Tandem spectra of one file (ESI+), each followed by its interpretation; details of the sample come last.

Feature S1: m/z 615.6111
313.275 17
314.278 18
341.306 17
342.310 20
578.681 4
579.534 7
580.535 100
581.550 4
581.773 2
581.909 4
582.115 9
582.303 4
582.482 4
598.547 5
No annotation. tR 512 s.

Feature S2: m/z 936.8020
311.234 1
327.291 1
339.288 1 C21H39O3+
575.504 1 C37H67O4+
577.511 1
589.514 5
591.532 18 C38H71O4+
603.529 4
615.504 1
615.534 2 C40H71O4+
617.550 3 C40H73O4+
623.506 1
625.524 1
632.619 1
634.641 1
637.517 6 C42H69O4+
639.516 1
639.545 1
649.521 5 C43H69O4+
651.533 1
663.544 1
853.714 1
854.716 25 C58H94O4+•
901.784 1
918.868 2
919.777 7 C60H103O6+ (NH3 lost)
933.776 1
936.800 100 precursor
Level 3: TG 57:7 | C60H102O6 | [M+NH4]+. Only the total of carbons and double bonds is known. tR 625 s.

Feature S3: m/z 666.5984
59.062 3
264.269 3
278.288 2
337.272 5 C21H37O3+
339.289 19 C21H39O3+
367.320 22 C23H43O3+
369.343 15
630.612 3
631.563 100 C41H75O4+ (H2O + NH3 lost)
645.534 2
648.627 19
649.561 9
Likely formula C41H76O5 ([M+NH4]+, ion C41H80NO5+). Class: Glycerolipids. tR 518 s.

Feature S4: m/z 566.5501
224.237 4
236.236 35 C16H30N+
254.248 7 C16H32NO+
264.268 23 C18H34N+
282.279 6 C18H36NO+
372.060 5
518.540 5
530.528 7 C36H68NO+ (2 H2O lost)
548.542 100 C36H70NO2+ (H2O lost)
566.552 16 precursor
Likely formula C36H71NO3 ([M+H]+, ion C36H72NO3+). Class: Sphingolipids. tR 453 s.

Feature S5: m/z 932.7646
262.251 1
311.236 1
325.274 1
337.268 1
573.488 1 C37H65O4+
585.482 1
587.499 13
599.501 3 C39H67O4+
610.594 1 C42H76NO+
611.499 3
613.521 1
623.487 1
633.487 1
635.502 4 C42H67O4+
637.516 2 C42H69O4+
647.507 4 C43H67O4+
849.680 1
850.691 22 C54H92NO6+ (C6H10 lost)
874.665 1
914.829 6
915.711 1
915.748 2 C60H99O6+ (NH3 lost)
915.780 1
926.737 4
926.778 1
929.726 1
932.763 100 precursor
Formula only (level 4): ion C60H102NO6+; adduct uncertain. tR 603 s.

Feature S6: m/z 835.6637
652.600 14
776.592 24 C44H84NNaO6P+ (C3H9N lost)
832.994 1
835.664 100 precursor
[M+Na]+ of SM 42:2;O2, C47H93N2O6P. tR 477 s.

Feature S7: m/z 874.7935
239.234 1
263.240 1
309.280 1
313.280 1
575.505 37 C37H67O4+
576.513 1
577.520 28 C37H69O4+
578.543 1
579.540 1
599.591 1
601.520 28 C39H69O4+
603.539 8 C39H71O4+
621.049 2
658.992 1
692.817 2
710.901 1
770.676 1
770.766 1
797.061 1
814.509 1
814.856 1
815.069 2
839.757 1
857.679 1
857.756 5 C55H101O6+ (NH3 lost)
871.980 1
874.784 100 precursor
Likely formula C55H100O6 ([M+NH4]+, ion C55H104NO6+). Class: Glycerolipids. tR 954 s.

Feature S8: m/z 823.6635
640.599 14
764.591 27 C43H84NNaO6P+ (C3H9N lost)
821.040 1
823.663 100 precursor
Likely formula C46H93N2O6P ([M+Na]+, ion C46H93N2NaO6P+). Class: Sphingolipids. tR 485 s.

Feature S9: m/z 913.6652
88.077 1
576.510 1
598.486 1
599.489 4
599.529 1 C36H71O6+
600.496 5
600.521 3
601.514 12 C41H70K+
602.522 20 C41H71K+•
614.487 1
616.506 1
625.513 1
820.494 1
825.660 1
828.544 1
847.657 1
855.834 1
896.731 8
910.759 1
913.665 100 precursor
Ion formula probably C57H94KO6+. tR 587 s.

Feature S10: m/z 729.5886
86.098 3
125.000 7 C2H6O4P+
184.074 100 C5H15NO4P+
184.963 4
711.580 11 C41H80N2O5P+ (H2O lost)
727.251 8
729.587 100 precursor
Lipid: SM 36:2;O2 (C41H81N2O6P, [M+H]+). tR 364 s.

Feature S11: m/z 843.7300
59.063 2
184.073 25 C5H15NO4P+
825.728 1
841.027 1
843.728 100 precursor
[M+H]+ of SM 44:1;O2, C49H99N2O6P. tR 526 s.

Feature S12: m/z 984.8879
575.510 1
599.502 7 C39H67O4+
601.518 13 C39H69O4+
603.529 2
627.530 1
629.548 1 C41H73O4+
659.596 1
661.609 1
683.583 1
685.610 17 C45H81O4+
687.627 24 C45H83O4+
689.638 1
711.624 1
949.853 1
967.872 8 C63H115O6+ (NH3 lost)
981.720 1
984.895 100 precursor
Likely formula C63H114O6 ([M+NH4]+, ion C63H118NO6+). Class: Glycerolipids. tR 671 s.

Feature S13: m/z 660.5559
117.037 6
199.117 2
203.181 4 C15H23+
265.261 3
269.227 8 C20H29+
285.166 3
287.237 14 C20H31O+
337.270 7
339.289 100 C21H39O3+
361.277 16
483.386 79
625.461 14
625.508 47
625.566 3
643.470 4
643.529 46 C41H71O5+ (NH3 lost)
660.552 100 precursor
Ion formula probably C41H74NO5+. tR 463 s.

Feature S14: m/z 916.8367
59.063 1
264.269 3 C18H34N+
265.251 1
339.284 1
575.497 4
577.512 3
601.516 1
603.530 19
605.542 6 C38H71NO4+•
607.160 1
607.553 2
611.875 1
612.879 2
613.895 1
614.616 3
615.528 2
617.548 27 C40H73O4+
619.564 6 C40H75O4+
631.567 3 C41H75O4+
632.631 5 C42H82NO2+
634.650 3 C42H84NO2+
643.561 3
645.575 1
898.887 19
899.767 1
899.809 1 C58H107O6+ (NH3 lost)
913.910 1
916.826 100 precursor
The ion is best explained as C58H110NO6+. tR 654 s.

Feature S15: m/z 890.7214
279.233 1
285.223 1
311.257 1
337.276 1 C21H37O3+
545.453 1
569.453 1
571.468 10
575.497 1
577.516 16 C37H69O4+
591.495 21 C37H67O5+
593.458 2 C39H61O4+
593.495 1 C40H65O3+
595.471 4 C39H63O4+
597.488 3 C39H65O4+
599.503 2 C39H67O4+
603.533 4 C39H71O4+
617.512 18 C39H69O5+
619.470 2 C41H63O4+
621.494 1
873.724 10 C57H95NO5+•
887.889 1
890.733 100 precursor
The ion is C57H96NO6+. Class: Glycerolipids. tR 577 s.

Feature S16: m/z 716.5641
184.074 20 C9H12O4+•
252.267 5 C17H34N+
264.269 21 C18H34N+
272.260 2
506.494 5 C33H64NO2+
518.493 30 C34H64NO2+
520.510 5
536.507 36 C34H66NO3+
554.516 5
575.487 2
575.513 2
698.555 91 C40H76NO8+ (H2O lost)
716.559 100
Level 3: C40H77NO9 | [M+H]+ | HexCer 34:1;O3 or isomer. Only the total of carbons and double bonds is known. tR 361 s.

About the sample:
Source: Homo sapiens
Method: positive mode QTOF
Material: fasted plasma
Clinical group: healthy control
Project: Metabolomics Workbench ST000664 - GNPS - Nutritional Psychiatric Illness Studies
